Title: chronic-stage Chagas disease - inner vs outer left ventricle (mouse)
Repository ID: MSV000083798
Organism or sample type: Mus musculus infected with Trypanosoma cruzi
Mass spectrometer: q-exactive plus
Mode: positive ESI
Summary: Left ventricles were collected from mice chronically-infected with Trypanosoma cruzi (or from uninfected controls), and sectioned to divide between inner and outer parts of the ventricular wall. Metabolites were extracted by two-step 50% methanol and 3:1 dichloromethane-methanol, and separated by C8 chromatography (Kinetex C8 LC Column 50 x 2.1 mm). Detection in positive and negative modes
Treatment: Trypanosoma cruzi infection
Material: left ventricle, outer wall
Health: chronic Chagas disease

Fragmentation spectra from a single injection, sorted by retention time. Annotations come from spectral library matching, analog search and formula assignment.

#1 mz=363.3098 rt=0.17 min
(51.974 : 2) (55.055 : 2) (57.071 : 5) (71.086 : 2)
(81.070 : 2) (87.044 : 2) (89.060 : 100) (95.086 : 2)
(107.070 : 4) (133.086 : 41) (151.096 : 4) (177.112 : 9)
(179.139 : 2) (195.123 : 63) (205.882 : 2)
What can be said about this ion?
Main product ions: 195.123 C8H19O5+, 107.070 C4H11O3+, 57.071 C4H9+. Likely formula C20H42O5 ([M+H]+, ion C20H43O5+). Class: Organooxygen compounds.
Ranked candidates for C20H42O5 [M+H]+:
  3,6,9,12-Tetraoxatetracosan-1-ol, CCCCCCCCCCCCOCCOCCOCCOCCO (0.30)
  2-[2-[2-(2-dodecan-2-yloxyethoxy)ethoxy]ethoxy]ethanol, CCCCCCCCCCC(C)OCCOCCOCCOCCO (0.08)
  something else (0.62)

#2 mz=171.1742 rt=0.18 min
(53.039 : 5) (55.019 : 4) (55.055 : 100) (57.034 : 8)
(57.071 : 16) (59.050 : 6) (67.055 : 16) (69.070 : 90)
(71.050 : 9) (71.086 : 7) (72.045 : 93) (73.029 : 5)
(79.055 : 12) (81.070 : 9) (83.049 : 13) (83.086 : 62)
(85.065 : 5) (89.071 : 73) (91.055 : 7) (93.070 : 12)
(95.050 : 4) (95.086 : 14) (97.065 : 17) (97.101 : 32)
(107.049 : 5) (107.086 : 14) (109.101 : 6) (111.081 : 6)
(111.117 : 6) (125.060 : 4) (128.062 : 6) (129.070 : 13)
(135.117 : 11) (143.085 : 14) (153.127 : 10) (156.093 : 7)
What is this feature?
Fragments: 97.101 C7H13+, 83.086 C6H11+, 69.070 C5H9+, 55.055 C4H7+. Likely formula C11H22O ([M+H]+, ion C11H23O+).

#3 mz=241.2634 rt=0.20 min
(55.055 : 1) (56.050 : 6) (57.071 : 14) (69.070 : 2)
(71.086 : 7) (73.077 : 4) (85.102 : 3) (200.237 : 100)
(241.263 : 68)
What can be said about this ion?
Ion formula C15H33N2+; adduct and structure open.

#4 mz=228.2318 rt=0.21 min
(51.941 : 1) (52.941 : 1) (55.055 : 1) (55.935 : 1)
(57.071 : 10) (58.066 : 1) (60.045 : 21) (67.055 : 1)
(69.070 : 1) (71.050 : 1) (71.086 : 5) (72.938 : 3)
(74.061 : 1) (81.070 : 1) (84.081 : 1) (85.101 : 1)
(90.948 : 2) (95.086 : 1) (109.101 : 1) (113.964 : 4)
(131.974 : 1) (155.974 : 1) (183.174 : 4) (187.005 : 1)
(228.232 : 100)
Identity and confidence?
Main product ions: 71.086 C5H11+, 60.045 C2H6NO+, 57.071 C4H9+. Ion formula C14H30NO+; adduct and structure open.

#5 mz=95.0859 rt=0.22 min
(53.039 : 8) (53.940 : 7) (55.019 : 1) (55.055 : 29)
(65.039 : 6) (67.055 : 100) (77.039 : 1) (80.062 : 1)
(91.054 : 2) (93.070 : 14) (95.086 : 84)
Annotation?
Fragments: 67.055 C5H7+, 65.039 C5H5+, 55.055 C4H7+, 53.039 C4H5+. Ion formula C7H11+; adduct and structure open.

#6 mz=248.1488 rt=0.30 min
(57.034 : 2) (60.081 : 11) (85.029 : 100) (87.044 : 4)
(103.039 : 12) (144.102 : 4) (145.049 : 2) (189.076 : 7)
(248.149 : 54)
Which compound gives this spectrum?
Characteristic ions: 85.029 acylcarnitine marker. C11H21NO5, seen as [M+H]+: CAR 4:0;O. Compound class: acylcarnitine.

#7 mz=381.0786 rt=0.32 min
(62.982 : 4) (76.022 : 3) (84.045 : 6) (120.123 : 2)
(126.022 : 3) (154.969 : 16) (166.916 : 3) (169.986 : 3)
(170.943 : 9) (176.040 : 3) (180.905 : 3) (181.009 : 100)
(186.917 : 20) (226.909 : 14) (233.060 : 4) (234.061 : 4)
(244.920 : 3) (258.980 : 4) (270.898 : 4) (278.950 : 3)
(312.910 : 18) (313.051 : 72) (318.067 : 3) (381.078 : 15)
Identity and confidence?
Unassigned.

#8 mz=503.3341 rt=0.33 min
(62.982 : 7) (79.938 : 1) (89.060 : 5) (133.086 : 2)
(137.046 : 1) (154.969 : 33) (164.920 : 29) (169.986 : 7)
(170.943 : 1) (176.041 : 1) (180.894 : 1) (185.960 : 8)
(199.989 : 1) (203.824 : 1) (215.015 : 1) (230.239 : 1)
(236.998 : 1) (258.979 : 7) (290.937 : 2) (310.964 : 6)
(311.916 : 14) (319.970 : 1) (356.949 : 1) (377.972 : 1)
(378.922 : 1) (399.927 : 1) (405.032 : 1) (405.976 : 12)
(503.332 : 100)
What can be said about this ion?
Not annotated.

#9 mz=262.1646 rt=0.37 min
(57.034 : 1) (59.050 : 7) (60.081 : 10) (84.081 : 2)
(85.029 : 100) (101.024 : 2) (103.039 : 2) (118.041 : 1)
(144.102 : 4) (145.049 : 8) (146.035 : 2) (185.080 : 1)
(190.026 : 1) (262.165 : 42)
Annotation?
Main product ions: 145.049 C6H9O4+, 85.029 C4H5O2+, 60.081 C3H10N+, 59.050 C3H7O+. [M+H]+ of CAR 5:0;O, C12H23NO5 (rule-based lipid annotation).

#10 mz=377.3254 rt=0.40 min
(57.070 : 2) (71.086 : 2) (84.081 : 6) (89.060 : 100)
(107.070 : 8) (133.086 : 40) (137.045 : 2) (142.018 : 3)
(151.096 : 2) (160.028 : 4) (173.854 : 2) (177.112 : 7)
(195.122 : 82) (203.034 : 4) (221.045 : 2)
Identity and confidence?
Main product ions: 195.122 C8H19O5+, 107.070 C4H11O3+. Likely formula C21H44O5 ([M+H]+, ion C21H45O5+). Class: Organooxygen compounds.
Ranked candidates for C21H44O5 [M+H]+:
  2-[2-[2-(2-tridecoxyethoxy)ethoxy]ethoxy]ethanol, CCCCCCCCCCCCCOCCOCCOCCOCCO (0.46)
  2-[2-[2-[2-(11-methyldodecoxy)ethoxy]ethoxy]ethoxy]ethanol, CC(C)CCCCCCCCCCOCCOCCOCCOCCO (0.03)
  something else (0.51)

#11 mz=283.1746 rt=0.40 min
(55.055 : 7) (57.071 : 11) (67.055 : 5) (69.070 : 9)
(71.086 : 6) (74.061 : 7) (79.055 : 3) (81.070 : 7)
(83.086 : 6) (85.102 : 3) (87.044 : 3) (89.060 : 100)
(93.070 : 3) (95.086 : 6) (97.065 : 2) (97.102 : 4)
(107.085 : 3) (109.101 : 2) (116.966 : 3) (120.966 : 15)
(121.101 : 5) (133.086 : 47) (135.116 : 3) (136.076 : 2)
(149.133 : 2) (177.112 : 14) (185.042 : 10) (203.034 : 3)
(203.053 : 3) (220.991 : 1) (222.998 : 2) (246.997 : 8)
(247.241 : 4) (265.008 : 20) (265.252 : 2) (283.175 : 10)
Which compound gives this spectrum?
Peaks explained: 89.060 C4H9O2+, 69.070 C5H9+, 57.071 C4H9+, 55.055 C4H7+. Ion formula C12H27O7+; adduct and structure open. Possibly formed in the source.

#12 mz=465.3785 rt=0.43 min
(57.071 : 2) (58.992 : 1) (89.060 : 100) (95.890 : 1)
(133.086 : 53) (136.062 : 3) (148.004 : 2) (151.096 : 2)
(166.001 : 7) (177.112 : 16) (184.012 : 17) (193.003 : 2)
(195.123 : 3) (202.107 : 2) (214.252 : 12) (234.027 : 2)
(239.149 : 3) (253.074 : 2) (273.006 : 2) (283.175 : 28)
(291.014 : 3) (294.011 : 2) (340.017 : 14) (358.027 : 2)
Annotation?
Likely formula C25H52O7 ([M+H]+, ion C25H53O7+). Class: Organooxygen compounds.
Ranked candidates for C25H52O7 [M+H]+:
  CCCCCCCCCCCCCOCCOCCOCCOCCOCCOCCO (0.18)
  CCCCCCCCCCCC(C)OCCOCCOCCOCCOCCOCCO (in silico) (0.09)
  something else (0.73)
